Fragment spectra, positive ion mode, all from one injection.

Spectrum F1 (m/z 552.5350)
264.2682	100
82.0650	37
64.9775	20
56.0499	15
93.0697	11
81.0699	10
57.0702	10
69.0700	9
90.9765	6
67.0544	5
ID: [M+H]+ of Cer 18:1;O2/17:0, C35H69NO3 (rule-based lipid annotation). Double-bond positions are not determined.
Peaks: 264.2682 = C18H34N+; 93.0697 = C7H9+; 82.0650 = C5H8N+; 81.0699 = C6H9+; 69.0700 = C5H9+; 67.0544 = C5H7+; 57.0702 = C4H9+; 56.0499 = C3H6N+

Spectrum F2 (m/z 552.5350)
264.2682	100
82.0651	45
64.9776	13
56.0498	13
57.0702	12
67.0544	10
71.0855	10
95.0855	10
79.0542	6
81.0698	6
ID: ceramide; Cer 18:1;O2/17:0; C35H69NO3; [M+H]+. Double-bond positions are not determined.
Peaks: 264.2682 = C18H34N+; 95.0855 = C7H11+; 82.0651 = C5H8N+; 81.0698 = C6H9+; 79.0542 = C6H7+; 71.0855 = C5H11+; 67.0544 = C5H7+; 57.0702 = C4H9+; 56.0498 = C3H6N+

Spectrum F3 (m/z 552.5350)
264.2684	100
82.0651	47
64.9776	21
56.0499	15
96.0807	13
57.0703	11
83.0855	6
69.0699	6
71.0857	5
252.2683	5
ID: Likely formula C35H69NO3 ([M+H]+, ion C35H70NO3+). Confidence 0.99.
Peaks: 264.2684 = C18H34N+; 252.2683 = C17H34N+; 96.0807 = C6H10N+; 83.0855 = C6H11+; 82.0651 = C5H8N+; 71.0857 = C5H11+; 69.0699 = C5H9+; 57.0703 = C4H9+; 56.0499 = C3H6N+

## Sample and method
MS platform: Q Exactive
Preparation in this study: Q Exactive LC-MS/MS of sphingolipid standards and a Bacteroides extract at stepped collision energies of 10 to 50.
Sample: method: MS/MS collision energy 50; material: C17 ceramide d18:1/d17:0 standard; run type: standard
Dataset: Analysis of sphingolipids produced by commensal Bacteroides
